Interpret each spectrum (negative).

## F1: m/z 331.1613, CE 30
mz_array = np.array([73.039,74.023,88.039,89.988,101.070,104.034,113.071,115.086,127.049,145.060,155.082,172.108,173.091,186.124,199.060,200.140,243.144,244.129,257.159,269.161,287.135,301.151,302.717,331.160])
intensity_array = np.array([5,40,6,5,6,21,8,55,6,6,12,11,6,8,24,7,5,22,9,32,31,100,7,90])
ann = ["C2H5N2O-","C2H4NO2-","C3H6NO2-","","C4H9N2O-","C3H6NO3-","C5H9N2O-","C5H11N2O-","C5H7N2O2-","C5H9N2O3-","C7H11N2O2-","C7H14N3O2-","C7H13N2O3-","C8H16N3O2-","","","C10H19N4O3- (loss of C3H4O3)","","C11H21N4O3- (loss of C2H2O3)","C12H21N4O3- (loss of CH2O3)","","C12H21N4O5- (loss of CH2O)","","C13H23N4O6- precursor"]
Annotation: C13H23N4O6-; most likely C13H24N4O6 as [M-H]-. No structure assigned. Likely class: Polypeptides. Estimated probability 0.93. tR 8.5 min.
Candidates for C13H24N4O6 [M-H]-, with the chance of each: CC(NC(=O)CNC(=O)C(N)C(C)C)C(=O)NC(CO)C(=O)O (in silico): 22%; other: 78%

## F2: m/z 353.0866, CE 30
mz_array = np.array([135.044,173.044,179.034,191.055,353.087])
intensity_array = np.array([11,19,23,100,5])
ann = ["C8H7O2-","C7H9O5-","C9H7O4-","C7H11O6-","C16H17O9- precursor"]
Annotation: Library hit: Chlorogenic Acid; C16H18O9; [M-H]-; c1(O)ccc(C=CC(=O)OC2CC(O)(C(=O)O)CC(O)C2O)cc1O. The isomer Cryptochlorogenic acid (O=C(C=Cc1ccc(O)c(O)c1)OC1C(O)CC(O)(C(=O)O)CC1O) fits about as well. Belongs to Organic oxygen compounds / Organooxygen compounds. tR 8.5 min.

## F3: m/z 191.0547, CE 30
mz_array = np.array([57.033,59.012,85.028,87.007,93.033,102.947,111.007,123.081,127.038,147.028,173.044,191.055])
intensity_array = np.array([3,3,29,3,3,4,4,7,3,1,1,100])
ann = ["","C2H3O2-","C4H5O2-","C3H3O3-","C6H5O- (loss of CH6O5)","","","","C6H7O3- (loss of CH2O2 + H2O)","","C7H9O5- (loss of H2O)","C7H11O6- precursor"]
Annotation: C7H12O6, [M-H]-: Quinic acid or an isomer (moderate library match). O=C(O)C1(O)CC(O)C(O)C(O)C1. (Organic oxygen compounds > Organooxygen compounds) Possibly an in-source product of F2. tR 8.5 min.

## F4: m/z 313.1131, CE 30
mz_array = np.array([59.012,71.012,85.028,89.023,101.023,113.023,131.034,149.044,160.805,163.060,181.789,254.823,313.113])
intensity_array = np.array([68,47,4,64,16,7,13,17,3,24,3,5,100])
ann = ["C2H3O2-","C3H3O2-","C4H5O2-","C3H5O3-","C4H5O3-","C5H5O3-","C5H7O4-","C5H9O5-","","C6H11O5-","","","C11H21O10- precursor"]
Annotation: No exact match. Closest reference: maltitol, OCC(O)C(O)C(OC1OC(CO)C(O)C(O)C1O)C(O)CO ([M-H]- 343.1246), shifted by -30.0106 (-CH2O). Formula C11H22O10, [M-H]-. The formula is firmer than the structure. tR 8.5 min.

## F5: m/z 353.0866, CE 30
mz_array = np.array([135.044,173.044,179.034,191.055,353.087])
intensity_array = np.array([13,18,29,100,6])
ann = ["C8H7O2- (*C=Cc1ccc(O)c(O)c1)","C7H9O5- (*C1CC(O)(C(=O)O)CC(O)C1O)","C9H7O4- caffeate","C7H11O6- quinate","C16H17O9- precursor"]
Annotation: Level 2: Chlorogenic Acid | C16H18O9 | [M-H]- | O=C(C=Cc1ccc(O)c(O)c1)OC1CC(O)(C(=O)O)CC(O)C1O. Belongs to Organic oxygen compounds / Organooxygen compounds. tR 8.6 min.

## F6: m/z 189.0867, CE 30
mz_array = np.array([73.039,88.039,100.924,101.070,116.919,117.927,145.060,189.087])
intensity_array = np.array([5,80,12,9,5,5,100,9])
ann = ["C2H5N2O-","C3H6NO2-","","C4H9N2O- (loss of C3H4O3)","","","C5H9N2O3- (loss of C2H4O)","C7H13N2O4- precursor"]
Annotation: The ion is C7H13N2O4-. Likely class: Carboxylic acids and derivatives. Estimated probability 1.00. tR 8.6 min.

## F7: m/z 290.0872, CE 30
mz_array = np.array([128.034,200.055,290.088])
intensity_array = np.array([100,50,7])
ann = ["C5H6NO3-","C8H10NO5- (loss of C3H6O3)","C11H16NO8- precursor"]
Annotation: C11H16NO8-; most likely C11H17NO8 as [M-H]-. No structure assigned. Likely class: Carboxylic acids and derivatives. Estimated probability 0.99. tR 8.6 min.
Candidates for C11H17NO8 [M-H]-, with the chance of each: N-Fructosyl pyroglutamate, O=C(O)C1CCC(=O)N1CC1(O)OC(CO)C(O)C1O: 30%; O=C(O)C1CCC(=O)N1CC1(O)OCC(O)C(O)C1O: 17%; O=C(CN1C(=O)CCC1C(=O)O)C(O)C(O)C(O)CO: 5%; other: 48%

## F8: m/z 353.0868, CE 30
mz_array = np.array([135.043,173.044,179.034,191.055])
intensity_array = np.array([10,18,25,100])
ann = ["C8H7O2- (*C=Cc1ccc(O)c(O)c1)","C7H9O5- (*C1CC(O)(C(=O)O)CC(O)C1O)","C9H7O4- caffeate","C7H11O6- quinate"]
Annotation: Neutral formula C16H18O9 ([M-H]-); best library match Chlorogenic Acid, SMILES O=C(C=Cc1ccc(O)c(O)c1)OC1CC(O)(C(=O)O)CC(O)C1O. (Organooxygen compounds). tR 8.6 min.

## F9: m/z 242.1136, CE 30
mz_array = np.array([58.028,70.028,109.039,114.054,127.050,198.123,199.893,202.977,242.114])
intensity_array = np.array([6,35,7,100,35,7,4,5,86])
ann = ["C2H4NO-","C3H4NO-","C5H5N2O-","C5H8NO2-","C5H7N2O2-","C9H16N3O2- (loss of CO2)","","","C10H16N3O4- precursor"]
Annotation: The ion is C10H16N3O4-. Likely class: Carboxylic acids and derivatives. May be an in-source fragment. Estimated probability 1.00. tR 8.6 min.

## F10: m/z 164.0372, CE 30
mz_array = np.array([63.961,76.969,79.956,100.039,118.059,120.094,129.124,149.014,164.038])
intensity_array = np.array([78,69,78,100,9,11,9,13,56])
ann = ["","CHO2S- (loss of C4H9NO)","","C4H6NO2- (*CCC(N)C(=O)O)","","","","","C5H10NO3S- precursor"]
Annotation: [M-H]- of Methionine sulfoxide (C5H11NO3S); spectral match. CS(=O)CCC(N)C(=O)O. (Carboxylic acids and derivatives). tR 8.7 min.

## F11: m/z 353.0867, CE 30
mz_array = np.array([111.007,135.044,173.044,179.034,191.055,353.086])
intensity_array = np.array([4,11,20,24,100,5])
ann = ["","C8H7O2-","C7H9O5-","C9H7O4-","C7H11O6-","C16H17O9- precursor"]
Annotation: Putatively Chlorogenic Acid (C16H18O9, [M-H]-): O=C(C=Cc1ccc(O)c(O)c1)OC1CC(O)(C(=O)O)CC(O)C1O The spectrum does not separate it from Cryptochlorogenic acid (O=C(C=Cc1ccc(O)c(O)c1)OC1C(O)CC(O)(C(=O)O)CC1O). Class: Organic oxygen compounds > Organooxygen compounds. tR 8.7 min.

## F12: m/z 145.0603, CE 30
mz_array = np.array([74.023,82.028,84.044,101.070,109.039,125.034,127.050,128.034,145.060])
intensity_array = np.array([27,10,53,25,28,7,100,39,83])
ann = ["C2H4NO2- (loss of C3H5NO)","","C4H6NO- (loss of CH3NO2)","C4H9N2O- (loss of CO2)","C5H5N2O- (loss of 2 H2O)","","C5H7N2O2- (loss of H2O)","C5H6NO3- (loss of NH3)","C5H9N2O3- precursor"]
Annotation: C5H10N2O3, seen as [M-H]-. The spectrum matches Glutamine, C(CC(=N)O)C(N)C(=O)O (MSI level 2). Alternative with the same formula: Ala-gly (CC(N)C(=O)NCC(=O)O). Belongs to Organic acids and derivatives > Carboxylic acids and derivatives. tR 8.7 min.

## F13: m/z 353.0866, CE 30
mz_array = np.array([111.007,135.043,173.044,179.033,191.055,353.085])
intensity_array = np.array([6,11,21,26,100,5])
ann = ["","C8H7O2-","C7H9O5-","C9H7O4-","C7H11O6-","C16H17O9- precursor"]
Annotation: Putatively Chlorogenic Acid (C16H18O9, [M-H]-): O=C(C=Cc1ccc(O)c(O)c1)OC1CC(O)(C(=O)O)CC(O)C1O The isomer Cryptochlorogenic acid (O=C(C=Cc1ccc(O)c(O)c1)OC1C(O)CC(O)(C(=O)O)CC1O) fits about as well. Belongs to Organic oxygen compounds / Organooxygen compounds. tR 8.7 min.

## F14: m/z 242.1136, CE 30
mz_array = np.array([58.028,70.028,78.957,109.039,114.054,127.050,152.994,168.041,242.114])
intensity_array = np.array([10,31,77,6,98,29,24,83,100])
ann = ["C2H4NO-","C3H4NO-","","C5H5N2O-","C5H8NO2-","C5H7N2O2-","","","C10H16N3O4- precursor"]
Annotation: The ion is C10H16N3O4-. Likely class: Carboxylic acids and derivatives. Estimated probability 1.00. tR 8.7 min.

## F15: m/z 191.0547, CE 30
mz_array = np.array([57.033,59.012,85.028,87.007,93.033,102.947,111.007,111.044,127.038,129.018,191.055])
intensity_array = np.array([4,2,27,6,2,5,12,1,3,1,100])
ann = ["","C2H3O2-","C4H5O2-","C3H3O3-","C6H5O- (loss of CH6O5)","","","C6H7O2- (loss of CH4O4)","C6H7O3- (loss of CH2O2 + H2O)","","C7H11O6- precursor"]
Annotation: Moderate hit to Quinic acid, C1(O)C(O)CC(O)(C(=O)O)CC1O; C7H12O6 as [M-H]-. The formula is firmer than the structure. Class: Organooxygen compounds. Possibly an in-source product of F13. tR 8.8 min.

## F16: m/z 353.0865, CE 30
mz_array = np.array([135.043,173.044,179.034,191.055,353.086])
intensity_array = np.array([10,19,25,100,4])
ann = ["C8H7O2-","C7H9O5-","C9H7O4-","C7H11O6-","C16H17O9- precursor"]
Annotation: Level 2: Chlorogenic Acid | C16H18O9 | [M-H]- | O=C(C=Cc1ccc(O)c(O)c1)OC1CC(O)(C(=O)O)CC(O)C1O Could also be Cryptochlorogenic acid (O=C(C=Cc1ccc(O)c(O)c1)OC1C(O)CC(O)(C(=O)O)CC1O). (Organooxygen compounds). tR 8.8 min.

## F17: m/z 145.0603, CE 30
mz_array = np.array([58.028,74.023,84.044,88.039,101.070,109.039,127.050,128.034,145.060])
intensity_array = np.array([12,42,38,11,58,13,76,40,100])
ann = ["","C2H4NO2- glycinate","C4H6NO- (loss of CH3NO2)","","C4H9N2O- (loss of CO2)","C5H5N2O- (loss of 2 H2O)","C5H7N2O2- (loss of H2O)","C5H6NO3- (loss of NH3)","C5H9N2O3- precursor"]
Annotation: Neutral formula C5H10N2O3 ([M-H]-); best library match Glutamine, SMILES N=C(O)CCC(N)C(=O)O. Class: Carboxylic acids and derivatives. tR 8.8 min.

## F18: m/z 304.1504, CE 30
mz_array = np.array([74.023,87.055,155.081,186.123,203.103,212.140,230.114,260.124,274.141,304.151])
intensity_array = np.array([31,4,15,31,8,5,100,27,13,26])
ann = ["C2H4NO2-","C3H7N2O-","C7H11N2O2-","C8H16N3O2-","C8H15N2O4-","C10H18N3O2- (loss of C2H4O4)","","","","C12H22N3O6- precursor"]
Annotation: The ion is C12H22N3O6-. Estimated probability 1.00. tR 8.8 min.

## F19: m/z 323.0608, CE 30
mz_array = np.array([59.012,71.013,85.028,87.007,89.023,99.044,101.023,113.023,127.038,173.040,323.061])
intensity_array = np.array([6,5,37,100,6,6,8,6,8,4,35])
ann = ["C2H3O2-","C3H3O2-","C4H5O2-","C3H3O3-","C3H5O3-","C5H7O2-","C4H5O3-","C5H5O3-","C6H7O3-","","C11H15O11- precursor"]
Annotation: C11H15O11-; most likely C11H16O11 as [M-H]-. No structure assigned. Estimated probability 0.95. tR 8.8 min.
Candidates for C11H16O11 [M-H]-, with the chance of each: O=C(O)CC(O)(CC(=O)C(=O)C(O)C(O)C(O)CO)C(=O)O (in silico): 6%; CC(=O)C(=O)OOC(=O)CC1(O)OC(CO)C(O)C(O)C1O: 5%; other: 89%

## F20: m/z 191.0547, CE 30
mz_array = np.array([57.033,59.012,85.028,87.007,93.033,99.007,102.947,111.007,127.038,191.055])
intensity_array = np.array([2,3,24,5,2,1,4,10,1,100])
ann = ["","C2H3O2-","C4H5O2-","C3H3O3-","C6H5O- (loss of CH6O5)","","","","C6H7O3- (loss of CH2O2 + H2O)","C7H11O6- precursor"]
Annotation: [M-H]- of C7H12O6. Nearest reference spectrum Quinic acid, O=C(O)C1(O)CC(O)C(O)C(O)C1; the fit is partial, so an isomer is as likely. Class: Organooxygen compounds. Co-elutes with F16, which gives this ion as a fragment: possibly formed in the source. tR 8.8 min.

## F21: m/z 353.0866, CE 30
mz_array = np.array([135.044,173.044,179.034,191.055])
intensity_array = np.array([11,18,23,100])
ann = ["C8H7O2-","C7H9O5-","C9H7O4-","C7H11O6-"]
Annotation: [M-H]-, C16H18O9, O=C(C=Cc1ccc(O)c(O)c1)OC1CC(O)(C(=O)O)CC(O)C1O, Chlorogenic Acid [level 2] Ambiguous: Cryptochlorogenic acid (O=C(C=Cc1ccc(O)c(O)c1)OC1C(O)CC(O)(C(=O)O)CC1O) fits too. Belongs to Organic oxygen compounds > Organooxygen compounds. tR 8.8 min.

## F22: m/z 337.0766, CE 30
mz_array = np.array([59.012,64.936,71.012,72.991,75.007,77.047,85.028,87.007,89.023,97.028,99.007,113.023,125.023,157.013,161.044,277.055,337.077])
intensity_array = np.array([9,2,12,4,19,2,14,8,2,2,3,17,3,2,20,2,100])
ann = ["C2H3O2-","","C3H3O2-","C2HO3-","C2H3O3-","","C4H5O2-","C3H3O3-","C3H5O3-","C5H5O2-","C4H3O3-","C5H5O3-","C6H5O3-","C6H5O5-","C6H9O5-","C10H13O9- (loss of C2H4O2)","C12H17O11- precursor"]
Annotation: The ion is C12H17O11-. Likely class: Organooxygen compounds. Estimated probability 1.00. tR 8.9 min.

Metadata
MS platform: Thermo Q Exactive Plus Orbitrap
Study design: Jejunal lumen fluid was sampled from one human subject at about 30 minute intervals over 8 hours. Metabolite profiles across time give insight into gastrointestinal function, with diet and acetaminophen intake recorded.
Method: HILIC, negative mode
Run type: pooled QC
Sample: material: Jejunum
Project: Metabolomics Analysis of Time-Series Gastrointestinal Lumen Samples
